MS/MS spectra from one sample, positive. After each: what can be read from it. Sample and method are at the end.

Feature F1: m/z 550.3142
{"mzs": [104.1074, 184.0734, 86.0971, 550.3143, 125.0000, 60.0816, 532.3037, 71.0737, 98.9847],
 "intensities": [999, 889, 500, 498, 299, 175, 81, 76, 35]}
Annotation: Ion formula C26H49NO9P+; adduct and structure open. CE 27.5.
Peak assignments: m/z 550.3143 C26H49NO9P+ (precursor); m/z 532.3037 C26H47NO8P+ (loss of H2O); m/z 184.0734 C5H15NO4P+; m/z 125.0000 C2H6O4P+; m/z 104.1074 C5H14NO+; m/z 86.0971 C5H12N+; m/z 60.0816 C3H10N+

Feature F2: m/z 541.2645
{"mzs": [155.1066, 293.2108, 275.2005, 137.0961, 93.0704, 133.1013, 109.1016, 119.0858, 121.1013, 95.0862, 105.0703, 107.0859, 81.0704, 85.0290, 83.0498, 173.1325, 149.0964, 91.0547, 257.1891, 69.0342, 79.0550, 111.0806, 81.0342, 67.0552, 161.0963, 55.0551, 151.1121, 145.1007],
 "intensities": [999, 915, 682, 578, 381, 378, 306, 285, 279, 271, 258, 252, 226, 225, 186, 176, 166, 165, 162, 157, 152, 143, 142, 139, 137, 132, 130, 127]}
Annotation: Ion formula C27H41O11+; adduct and structure open. CE 27.5.
Peak assignments: m/z 275.2005 C18H27O2+; m/z 173.1325 C13H17+; m/z 161.0963 C11H13O+; m/z 155.1066 C9H15O2+; m/z 151.1121 C10H15O+; m/z 149.0964 C10H13O+; m/z 145.1007 C11H13+; m/z 137.0961 C9H13O+; m/z 133.1013 C10H13+; m/z 121.1013 C9H13+; m/z 119.0858 C9H11+; m/z 111.0806 C7H11O+; m/z 109.1016 C8H13+; m/z 107.0859 C8H11+; m/z 105.0703 C8H9+; m/z 95.0862 C7H11+; m/z 93.0704 C7H9+; m/z 91.0547 C7H7+; m/z 85.0290 C4H5O2+; m/z 83.0498 C5H7O+; m/z 81.0704 C6H9+; m/z 81.0342 C5H5O+; m/z 79.0550 C6H7+; m/z 69.0342 C4H5O+; m/z 67.0552 C5H7+; m/z 55.0551 C4H7+

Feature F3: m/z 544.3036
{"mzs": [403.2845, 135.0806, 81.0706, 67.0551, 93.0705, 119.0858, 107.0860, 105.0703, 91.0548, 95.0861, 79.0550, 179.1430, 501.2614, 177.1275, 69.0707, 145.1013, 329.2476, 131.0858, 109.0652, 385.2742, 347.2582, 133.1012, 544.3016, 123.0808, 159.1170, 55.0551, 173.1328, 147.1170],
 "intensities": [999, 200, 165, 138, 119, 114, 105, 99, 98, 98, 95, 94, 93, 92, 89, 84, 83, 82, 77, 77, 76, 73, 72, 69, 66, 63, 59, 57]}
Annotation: Ion formula C27H47NO8P+; adduct and structure open. Class: Glycerophospholipids. CE 27.5.
Peak assignments: m/z 544.3016 C27H47NO8P+ (precursor); m/z 501.2614 C25H42O8P+ (loss of C2H5N); m/z 403.2845 C25H39O4+; m/z 385.2742 C25H37O3+; m/z 347.2582 C22H35O3+; m/z 329.2476 C22H33O2+; m/z 179.1430 C12H19O+; m/z 177.1275 C12H17O+; m/z 173.1328 C13H17+; m/z 159.1170 C12H15+; m/z 147.1170 C11H15+; m/z 145.1013 C11H13+; m/z 135.0806 C9H11O+; m/z 133.1012 C10H13+; m/z 131.0858 C10H11+; m/z 123.0808 C8H11O+; m/z 119.0858 C9H11+; m/z 109.0652 C7H9O+; m/z 107.0860 C8H11+; m/z 105.0703 C8H9+; m/z 95.0861 C7H11+; m/z 93.0705 C7H9+; m/z 91.0548 C7H7+; m/z 81.0706 C6H9+; m/z 79.0550 C6H7+; m/z 69.0707 C5H9+; m/z 67.0551 C5H7+; m/z 55.0551 C4H7+

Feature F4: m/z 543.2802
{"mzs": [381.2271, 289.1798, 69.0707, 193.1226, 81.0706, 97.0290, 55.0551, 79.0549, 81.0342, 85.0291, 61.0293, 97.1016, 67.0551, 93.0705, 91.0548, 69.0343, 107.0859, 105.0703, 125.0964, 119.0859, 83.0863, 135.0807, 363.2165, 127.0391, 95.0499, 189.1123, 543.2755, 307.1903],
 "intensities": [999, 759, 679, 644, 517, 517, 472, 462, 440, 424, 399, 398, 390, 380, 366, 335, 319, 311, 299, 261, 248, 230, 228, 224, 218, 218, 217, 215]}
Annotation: Ion formula C27H43O11+; adduct and structure open. CE 27.5.
Peak assignments: m/z 543.2755 C27H43O11+ (precursor); m/z 381.2271 C21H33O6+; m/z 363.2165 C21H31O5+; m/z 307.1903 C18H27O4+; m/z 289.1798 C18H25O3+; m/z 193.1226 C12H17O2+; m/z 189.1123 C9H17O4+; m/z 135.0807 C9H11O+; m/z 127.0391 C6H7O3+; m/z 125.0964 C8H13O+; m/z 119.0859 C9H11+; m/z 107.0859 C8H11+; m/z 105.0703 C8H9+; m/z 97.1016 C7H13+; m/z 97.0290 C5H5O2+; m/z 95.0499 C6H7O+; m/z 93.0705 C7H9+; m/z 91.0548 C7H7+; m/z 85.0291 C4H5O2+; m/z 83.0863 C6H11+; m/z 81.0706 C6H9+; m/z 81.0342 C5H5O+; m/z 79.0549 C6H7+; m/z 69.0707 C5H9+; m/z 69.0343 C4H5O+; m/z 67.0551 C5H7+; m/z 61.0293 C2H5O2+; m/z 55.0551 C4H7+

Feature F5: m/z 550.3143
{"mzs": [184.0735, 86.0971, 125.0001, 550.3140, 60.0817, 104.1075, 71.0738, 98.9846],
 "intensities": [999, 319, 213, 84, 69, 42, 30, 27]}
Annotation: Ion formula C26H49NO9P+; adduct and structure open. Class: Glycerophospholipids. CE 27.5.
Peak assignments: m/z 550.3140 C26H49NO9P+ (precursor); m/z 184.0735 C5H15NO4P+; m/z 125.0001 C2H6O4P+; m/z 104.1075 C5H14NO+; m/z 86.0971 C5H12N+; m/z 60.0817 C3H10N+

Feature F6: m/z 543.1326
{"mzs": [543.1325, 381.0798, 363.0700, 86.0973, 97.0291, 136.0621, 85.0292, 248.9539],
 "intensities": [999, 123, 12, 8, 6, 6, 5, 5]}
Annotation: Ion C21H28NaO15+, likely [M+Na]+ of C21H28O15; structure open. CE 27.5.
Peak assignments: m/z 543.1325 C21H28NaO15+ (precursor); m/z 381.0798 C15H18NaO10+; m/z 363.0700 C15H16NaO9+; m/z 97.0291 C5H5O2+; m/z 85.0292 C4H5O2+

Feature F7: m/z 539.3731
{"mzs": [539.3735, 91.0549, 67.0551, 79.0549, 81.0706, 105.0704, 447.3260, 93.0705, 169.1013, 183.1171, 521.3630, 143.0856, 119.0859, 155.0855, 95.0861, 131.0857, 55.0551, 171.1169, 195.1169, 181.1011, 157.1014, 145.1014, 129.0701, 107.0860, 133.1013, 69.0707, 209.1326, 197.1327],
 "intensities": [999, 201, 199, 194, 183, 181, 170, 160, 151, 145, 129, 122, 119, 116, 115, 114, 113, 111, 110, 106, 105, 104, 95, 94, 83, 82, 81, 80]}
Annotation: Ion formula C34H51O5+; adduct and structure open. CE 27.5.
Peak assignments: m/z 539.3735 C34H51O5+ (precursor); m/z 521.3630 C34H49O4+ (loss of H2O); m/z 447.3260 C31H43O2+ (loss of C3H8O3); m/z 209.1326 C16H17+; m/z 197.1327 C15H17+; m/z 195.1169 C15H15+; m/z 183.1171 C14H15+; m/z 181.1011 C14H13+; m/z 171.1169 C13H15+; m/z 169.1013 C13H13+; m/z 157.1014 C12H13+; m/z 155.0855 C12H11+; m/z 145.1014 C11H13+; m/z 143.0856 C11H11+; m/z 133.1013 C10H13+; m/z 131.0857 C10H11+; m/z 129.0701 C10H9+; m/z 119.0859 C9H11+; m/z 107.0860 C8H11+; m/z 105.0704 C8H9+; m/z 95.0861 C7H11+; m/z 93.0705 C7H9+; m/z 91.0549 C7H7+; m/z 81.0706 C6H9+; m/z 79.0549 C6H7+; m/z 69.0707 C5H9+; m/z 67.0551 C5H7+; m/z 55.0551 C4H7+

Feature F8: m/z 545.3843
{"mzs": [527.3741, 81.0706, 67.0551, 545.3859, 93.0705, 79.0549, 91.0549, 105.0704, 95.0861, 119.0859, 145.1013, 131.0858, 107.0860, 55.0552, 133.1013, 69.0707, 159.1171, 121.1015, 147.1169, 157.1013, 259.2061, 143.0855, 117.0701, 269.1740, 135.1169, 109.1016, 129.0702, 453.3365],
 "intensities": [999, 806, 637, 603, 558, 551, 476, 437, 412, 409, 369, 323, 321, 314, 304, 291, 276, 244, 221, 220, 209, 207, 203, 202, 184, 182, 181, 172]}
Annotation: Ion formula C33H53O6+; adduct and structure open. CE 27.5.
Peak assignments: m/z 545.3859 C33H53O6+ (precursor); m/z 527.3741 C33H51O5+ (loss of H2O); m/z 453.3365 C30H45O3+ (loss of C3H8O3); m/z 259.2061 C18H27O+; m/z 159.1171 C12H15+; m/z 157.1013 C12H13+; m/z 147.1169 C11H15+; m/z 145.1013 C11H13+; m/z 143.0855 C11H11+; m/z 135.1169 C10H15+; m/z 133.1013 C10H13+; m/z 131.0858 C10H11+; m/z 129.0702 C10H9+; m/z 121.1015 C9H13+; m/z 119.0859 C9H11+; m/z 117.0701 C9H9+; m/z 109.1016 C8H13+; m/z 107.0860 C8H11+; m/z 105.0704 C8H9+; m/z 95.0861 C7H11+; m/z 93.0705 C7H9+; m/z 91.0549 C7H7+; m/z 81.0706 C6H9+; m/z 79.0549 C6H7+; m/z 69.0707 C5H9+; m/z 67.0551 C5H7+; m/z 55.0552 C4H7+

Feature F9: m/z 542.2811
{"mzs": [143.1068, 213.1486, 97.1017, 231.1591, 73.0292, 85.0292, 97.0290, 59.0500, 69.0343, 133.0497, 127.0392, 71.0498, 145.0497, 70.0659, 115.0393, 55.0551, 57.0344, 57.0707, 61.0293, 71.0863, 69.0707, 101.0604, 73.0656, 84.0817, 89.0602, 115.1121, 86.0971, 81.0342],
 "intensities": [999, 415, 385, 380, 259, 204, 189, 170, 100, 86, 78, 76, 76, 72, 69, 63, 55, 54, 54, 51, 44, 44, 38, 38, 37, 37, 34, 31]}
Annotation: Ion C23H44NO13+, likely [M+NH4]+ of C23H40O13; structure open. CE 27.5.
Peak assignments: m/z 231.1591 C12H23O4+; m/z 213.1486 C12H21O3+; m/z 145.0497 C6H9O4+; m/z 143.1068 C8H15O2+; m/z 133.0497 C5H9O4+; m/z 127.0392 C6H7O3+; m/z 115.0393 C5H7O3+; m/z 101.0604 C5H9O2+; m/z 97.1017 C7H13+; m/z 97.0290 C5H5O2+; m/z 85.0292 C4H5O2+; m/z 73.0292 C3H5O2+; m/z 71.0863 C5H11+; m/z 71.0498 C4H7O+; m/z 69.0707 C5H9+; m/z 69.0343 C4H5O+; m/z 61.0293 C2H5O2+; m/z 59.0500 C3H7O+; m/z 57.0707 C4H9+; m/z 57.0344 C3H5O+; m/z 55.0551 C4H7+

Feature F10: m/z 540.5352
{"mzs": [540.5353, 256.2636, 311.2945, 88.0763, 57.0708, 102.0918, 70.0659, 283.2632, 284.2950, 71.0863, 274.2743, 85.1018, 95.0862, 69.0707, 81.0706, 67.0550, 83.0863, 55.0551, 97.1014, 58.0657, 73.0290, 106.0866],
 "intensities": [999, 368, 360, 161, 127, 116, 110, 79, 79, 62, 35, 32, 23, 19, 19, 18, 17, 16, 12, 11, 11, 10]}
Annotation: Ion formula C34H70NO3+; adduct and structure open. CE 27.5.
Structure candidates for C34H69NO3 [M+H]+, most likely first: 2-[dodecyl(2-hydroxyethyl)amino]ethyl octadecanoate, CCCCCCCCCCCCCCCCCC(=O)OCCN(CCO)CCCCCCCCCCCC: 0.14; something else: 0.86
Peak assignments: m/z 540.5353 C34H70NO3+ (precursor); m/z 311.2945 C20H39O2+; m/z 284.2950 C18H38NO+; m/z 283.2632 C18H35O2+; m/z 274.2743 C16H36NO2+; m/z 256.2636 C16H34NO+; m/z 102.0918 C5H12NO+; m/z 95.0862 C7H11+; m/z 88.0763 C4H10NO+; m/z 85.1018 C6H13+; m/z 83.0863 C6H11+; m/z 81.0706 C6H9+; m/z 71.0863 C5H11+; m/z 70.0659 C4H8N+; m/z 69.0707 C5H9+; m/z 67.0550 C5H7+; m/z 57.0708 C4H9+; m/z 55.0551 C4H7+

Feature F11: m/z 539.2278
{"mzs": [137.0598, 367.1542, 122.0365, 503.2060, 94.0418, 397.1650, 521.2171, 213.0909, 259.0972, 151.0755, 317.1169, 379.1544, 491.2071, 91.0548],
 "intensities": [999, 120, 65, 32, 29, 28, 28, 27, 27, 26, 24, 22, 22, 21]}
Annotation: Ion formula C30H35O9+; adduct and structure open. CE 27.5.
Peak assignments: m/z 367.1542 C22H23O5+; m/z 137.0598 C8H9O2+

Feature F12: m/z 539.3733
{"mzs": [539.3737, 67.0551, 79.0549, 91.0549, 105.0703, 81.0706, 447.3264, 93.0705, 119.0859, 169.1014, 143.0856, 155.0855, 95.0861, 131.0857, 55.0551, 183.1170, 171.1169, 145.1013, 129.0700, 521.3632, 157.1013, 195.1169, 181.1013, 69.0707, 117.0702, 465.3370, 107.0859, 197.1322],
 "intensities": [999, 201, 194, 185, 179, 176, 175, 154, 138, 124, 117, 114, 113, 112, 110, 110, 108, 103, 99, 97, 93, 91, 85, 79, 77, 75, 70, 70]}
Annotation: Ion formula C34H51O5+; adduct and structure open. CE 27.5.
Peak assignments: m/z 539.3737 C34H51O5+ (precursor); m/z 521.3632 C34H49O4+ (loss of H2O); m/z 465.3370 C31H45O3+ (loss of C3H6O2); m/z 447.3264 C31H43O2+ (loss of C3H8O3); m/z 197.1322 C15H17+; m/z 195.1169 C15H15+; m/z 183.1170 C14H15+; m/z 181.1013 C14H13+; m/z 171.1169 C13H15+; m/z 169.1014 C13H13+; m/z 157.1013 C12H13+; m/z 155.0855 C12H11+; m/z 145.1013 C11H13+; m/z 143.0856 C11H11+; m/z 131.0857 C10H11+; m/z 129.0700 C10H9+; m/z 119.0859 C9H11+; m/z 117.0702 C9H9+; m/z 107.0859 C8H11+; m/z 105.0703 C8H9+; m/z 95.0861 C7H11+; m/z 93.0705 C7H9+; m/z 91.0549 C7H7+; m/z 81.0706 C6H9+; m/z 79.0549 C6H7+; m/z 69.0707 C5H9+; m/z 67.0551 C5H7+; m/z 55.0551 C4H7+

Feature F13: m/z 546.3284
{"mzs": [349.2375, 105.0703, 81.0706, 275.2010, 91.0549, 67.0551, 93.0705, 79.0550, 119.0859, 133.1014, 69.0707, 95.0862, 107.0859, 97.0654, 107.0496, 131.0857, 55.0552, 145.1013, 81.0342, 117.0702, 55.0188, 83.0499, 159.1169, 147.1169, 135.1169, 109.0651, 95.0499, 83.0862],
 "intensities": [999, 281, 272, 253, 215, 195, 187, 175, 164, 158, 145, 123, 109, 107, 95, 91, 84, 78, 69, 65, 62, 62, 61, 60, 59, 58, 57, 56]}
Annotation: Ion C27H48NO10+, likely [M+NH4]+ of C27H44O10; structure open. CE 27.5.
Peak assignments: m/z 349.2375 C21H33O4+; m/z 275.2010 C18H27O2+; m/z 159.1169 C12H15+; m/z 147.1169 C11H15+; m/z 145.1013 C11H13+; m/z 135.1169 C10H15+; m/z 133.1014 C10H13+; m/z 131.0857 C10H11+; m/z 119.0859 C9H11+; m/z 117.0702 C9H9+; m/z 109.0651 C7H9O+; m/z 107.0859 C8H11+; m/z 107.0496 C7H7O+; m/z 105.0703 C8H9+; m/z 97.0654 C6H9O+; m/z 95.0862 C7H11+; m/z 95.0499 C6H7O+; m/z 93.0705 C7H9+; m/z 91.0549 C7H7+; m/z 83.0862 C6H11+; m/z 83.0499 C5H7O+; m/z 81.0706 C6H9+; m/z 81.0342 C5H5O+; m/z 79.0550 C6H7+; m/z 69.0707 C5H9+; m/z 67.0551 C5H7+; m/z 55.0552 C4H7+; m/z 55.0188 C3H3O+

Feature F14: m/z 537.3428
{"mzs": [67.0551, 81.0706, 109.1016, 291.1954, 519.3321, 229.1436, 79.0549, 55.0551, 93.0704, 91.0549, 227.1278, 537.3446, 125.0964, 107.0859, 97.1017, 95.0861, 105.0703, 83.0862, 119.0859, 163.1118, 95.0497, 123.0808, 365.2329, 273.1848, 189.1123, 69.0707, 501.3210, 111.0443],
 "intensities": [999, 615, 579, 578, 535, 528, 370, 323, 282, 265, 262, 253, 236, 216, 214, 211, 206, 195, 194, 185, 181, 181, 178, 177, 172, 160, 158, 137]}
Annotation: Ion formula C30H49O8+; adduct and structure open. CE 27.5.
Peak assignments: m/z 537.3446 C30H49O8+ (precursor); m/z 519.3321 C30H47O7+ (loss of H2O); m/z 501.3210 C30H45O6+ (loss of 2 H2O); m/z 365.2329 C21H33O5+; m/z 291.1954 C18H27O3+; m/z 273.1848 C18H25O2+; m/z 229.1436 C12H21O4+; m/z 227.1278 C12H19O4+; m/z 189.1123 C9H17O4+; m/z 163.1118 C11H15O+; m/z 125.0964 C8H13O+; m/z 123.0808 C8H11O+; m/z 119.0859 C9H11+; m/z 111.0443 C6H7O2+; m/z 109.1016 C8H13+; m/z 107.0859 C8H11+; m/z 105.0703 C8H9+; m/z 97.1017 C7H13+; m/z 95.0861 C7H11+; m/z 95.0497 C6H7O+; m/z 93.0704 C7H9+; m/z 91.0549 C7H7+; m/z 83.0862 C6H11+; m/z 81.0706 C6H9+; m/z 79.0549 C6H7+; m/z 69.0707 C5H9+; m/z 67.0551 C5H7+; m/z 55.0551 C4H7+

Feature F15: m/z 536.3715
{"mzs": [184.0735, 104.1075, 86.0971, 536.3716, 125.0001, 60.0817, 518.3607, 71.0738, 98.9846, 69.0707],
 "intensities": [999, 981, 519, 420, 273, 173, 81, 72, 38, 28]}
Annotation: LPC 19:1, C27H54NO7P, [M+H]+; lysophosphatidylcholine by its class-specific fragments. CE 27.5.
Peak assignments: m/z 536.3716 C27H55NO7P+ (precursor); m/z 518.3607 C27H53NO6P+ (loss of H2O); m/z 184.0735 C5H15NO4P+; m/z 125.0001 C2H6O4P+; m/z 104.1075 C5H14NO+; m/z 86.0971 C5H12N+; m/z 60.0817 C3H10N+

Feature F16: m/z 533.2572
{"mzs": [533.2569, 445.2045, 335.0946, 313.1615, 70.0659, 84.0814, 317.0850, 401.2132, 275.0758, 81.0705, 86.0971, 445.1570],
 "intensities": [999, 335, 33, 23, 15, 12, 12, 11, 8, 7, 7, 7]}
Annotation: Ion C23H42NaO12+, likely [M+Na]+ of C23H42O12; structure open. CE 27.5.
Peak assignments: m/z 533.2569 C23H42NaO12+ (precursor); m/z 445.2045 C19H34NaO10+ (loss of C4H8O2); m/z 335.0946 C11H20NaO10+

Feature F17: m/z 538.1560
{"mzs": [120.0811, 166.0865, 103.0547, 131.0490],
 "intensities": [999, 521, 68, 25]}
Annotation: Precursor ion composition C24H28NO13+; no structure assigned. CE 27.5.
Peak assignments: m/z 166.0865 C9H12NO2+; m/z 103.0547 C8H7+

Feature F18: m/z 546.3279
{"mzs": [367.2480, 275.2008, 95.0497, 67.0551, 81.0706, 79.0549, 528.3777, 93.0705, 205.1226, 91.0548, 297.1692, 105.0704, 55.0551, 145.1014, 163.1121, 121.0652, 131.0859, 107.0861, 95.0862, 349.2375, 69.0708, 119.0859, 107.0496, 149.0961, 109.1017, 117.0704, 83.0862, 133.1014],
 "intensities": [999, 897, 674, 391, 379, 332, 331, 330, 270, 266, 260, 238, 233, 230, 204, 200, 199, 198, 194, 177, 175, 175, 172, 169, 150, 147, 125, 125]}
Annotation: Ion C27H48NO10+, likely [M+NH4]+ of C27H44O10; structure open. Class: Fatty Acyls. CE 27.5.
Peak assignments: m/z 367.2480 C21H35O5+; m/z 349.2375 C21H33O4+; m/z 275.2008 C18H27O2+; m/z 205.1226 C13H17O2+; m/z 163.1121 C11H15O+; m/z 149.0961 C10H13O+; m/z 145.1014 C11H13+; m/z 133.1014 C10H13+; m/z 131.0859 C10H11+; m/z 121.0652 C8H9O+; m/z 119.0859 C9H11+; m/z 117.0704 C9H9+; m/z 109.1017 C8H13+; m/z 107.0861 C8H11+; m/z 107.0496 C7H7O+; m/z 105.0704 C8H9+; m/z 95.0862 C7H11+; m/z 95.0497 C6H7O+; m/z 93.0705 C7H9+; m/z 91.0548 C7H7+; m/z 83.0862 C6H11+; m/z 81.0706 C6H9+; m/z 79.0549 C6H7+; m/z 69.0708 C5H9+; m/z 67.0551 C5H7+; m/z 55.0551 C4H7+

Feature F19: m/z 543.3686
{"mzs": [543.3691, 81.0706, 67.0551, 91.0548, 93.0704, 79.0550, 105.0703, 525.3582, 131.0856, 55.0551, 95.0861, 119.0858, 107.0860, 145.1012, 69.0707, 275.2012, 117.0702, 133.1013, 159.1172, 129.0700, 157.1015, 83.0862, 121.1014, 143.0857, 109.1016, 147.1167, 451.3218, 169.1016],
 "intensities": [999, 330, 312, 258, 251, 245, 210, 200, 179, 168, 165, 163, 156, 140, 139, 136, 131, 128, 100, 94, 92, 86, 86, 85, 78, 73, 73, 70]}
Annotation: Ion formula C33H51O6+; adduct and structure open. CE 27.5.
Peak assignments: m/z 543.3691 C33H51O6+ (precursor); m/z 525.3582 C33H49O5+ (loss of H2O); m/z 451.3218 C30H43O3+ (loss of C3H8O3); m/z 275.2012 C18H27O2+; m/z 169.1016 C13H13+; m/z 159.1172 C12H15+; m/z 157.1015 C12H13+; m/z 147.1167 C11H15+; m/z 145.1012 C11H13+; m/z 143.0857 C11H11+; m/z 133.1013 C10H13+; m/z 131.0856 C10H11+; m/z 129.0700 C10H9+; m/z 121.1014 C9H13+; m/z 119.0858 C9H11+; m/z 117.0702 C9H9+; m/z 109.1016 C8H13+; m/z 107.0860 C8H11+; m/z 105.0703 C8H9+; m/z 95.0861 C7H11+; m/z 93.0704 C7H9+; m/z 91.0548 C7H7+; m/z 83.0862 C6H11+; m/z 81.0706 C6H9+; m/z 79.0550 C6H7+; m/z 69.0707 C5H9+; m/z 67.0551 C5H7+; m/z 55.0551 C4H7+

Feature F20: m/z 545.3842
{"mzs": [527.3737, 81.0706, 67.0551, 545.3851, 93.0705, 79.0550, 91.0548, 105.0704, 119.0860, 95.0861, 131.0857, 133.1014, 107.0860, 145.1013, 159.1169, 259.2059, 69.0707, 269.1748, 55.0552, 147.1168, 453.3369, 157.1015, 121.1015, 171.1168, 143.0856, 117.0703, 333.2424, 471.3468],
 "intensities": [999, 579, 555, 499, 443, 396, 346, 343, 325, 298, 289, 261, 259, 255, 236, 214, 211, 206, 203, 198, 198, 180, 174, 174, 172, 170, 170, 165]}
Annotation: Ion formula C33H53O6+; adduct and structure open. CE 27.5.
Peak assignments: m/z 545.3851 C33H53O6+ (precursor); m/z 527.3737 C33H51O5+ (loss of H2O); m/z 471.3468 C30H47O4+ (loss of C3H6O2); m/z 453.3369 C30H45O3+ (loss of C3H8O3); m/z 333.2424 C21H33O3+; m/z 269.1748 C15H25O4+; m/z 259.2059 C18H27O+; m/z 171.1168 C13H15+; m/z 159.1169 C12H15+; m/z 157.1015 C12H13+; m/z 147.1168 C11H15+; m/z 145.1013 C11H13+; m/z 143.0856 C11H11+; m/z 133.1014 C10H13+; m/z 131.0857 C10H11+; m/z 121.1015 C9H13+; m/z 119.0860 C9H11+; m/z 117.0703 C9H9+; m/z 107.0860 C8H11+; m/z 105.0704 C8H9+; m/z 95.0861 C7H11+; m/z 93.0705 C7H9+; m/z 91.0548 C7H7+; m/z 81.0706 C6H9+; m/z 79.0550 C6H7+; m/z 69.0707 C5H9+; m/z 67.0551 C5H7+; m/z 55.0552 C4H7+

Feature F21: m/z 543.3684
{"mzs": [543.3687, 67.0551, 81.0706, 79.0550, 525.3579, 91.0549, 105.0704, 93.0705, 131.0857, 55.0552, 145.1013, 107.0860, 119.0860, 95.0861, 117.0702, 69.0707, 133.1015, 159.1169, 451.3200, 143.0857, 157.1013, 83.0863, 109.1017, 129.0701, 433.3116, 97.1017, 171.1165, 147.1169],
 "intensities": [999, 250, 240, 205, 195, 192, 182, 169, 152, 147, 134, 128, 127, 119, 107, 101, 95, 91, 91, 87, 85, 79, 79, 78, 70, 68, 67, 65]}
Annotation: Ion formula C33H51O6+; adduct and structure open. CE 27.5.
Peak assignments: m/z 543.3687 C33H51O6+ (precursor); m/z 525.3579 C33H49O5+ (loss of H2O); m/z 433.3116 C30H41O2+; m/z 171.1165 C13H15+; m/z 159.1169 C12H15+; m/z 157.1013 C12H13+; m/z 147.1169 C11H15+; m/z 145.1013 C11H13+; m/z 143.0857 C11H11+; m/z 133.1015 C10H13+; m/z 131.0857 C10H11+; m/z 129.0701 C10H9+; m/z 119.0860 C9H11+; m/z 117.0702 C9H9+; m/z 109.1017 C8H13+; m/z 107.0860 C8H11+; m/z 105.0704 C8H9+; m/z 97.1017 C7H13+; m/z 95.0861 C7H11+; m/z 93.0705 C7H9+; m/z 91.0549 C7H7+; m/z 83.0863 C6H11+; m/z 81.0706 C6H9+; m/z 79.0550 C6H7+; m/z 69.0707 C5H9+; m/z 67.0551 C5H7+; m/z 55.0552 C4H7+

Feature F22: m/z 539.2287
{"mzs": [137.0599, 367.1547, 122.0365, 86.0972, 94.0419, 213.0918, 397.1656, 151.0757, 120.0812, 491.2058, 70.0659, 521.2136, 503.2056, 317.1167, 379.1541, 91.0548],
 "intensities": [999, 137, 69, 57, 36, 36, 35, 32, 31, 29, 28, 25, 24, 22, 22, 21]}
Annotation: Ion C30H35O9+, likely [M+H]+ of C30H34O9; structure open. CE 27.5.
Structure candidates for C30H34O9 [M+H]+, most likely first: COc1cc(CC(CO)c2cc(CC3COC(=O)C3Cc3ccc(O)c(OC)c3)cc(OC)c2O)ccc1O (in silico): 0.06; Spathulatol, COc1cc(C2Oc3c(OC)cc4c(c3C2CO)C(c2ccc(O)c(OC)c2)C(CO)C(CO)C4)ccc1O: 0.05; something else: 0.89
Peak assignments: m/z 367.1547 C22H23O5+; m/z 137.0599 C8H9O2+

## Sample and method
Source given for the study: Begonia cucullata
Acquired on: Q Exactive
Title: Reference metabolome of Begonia cucullata, several tissues, redundant spectra removed
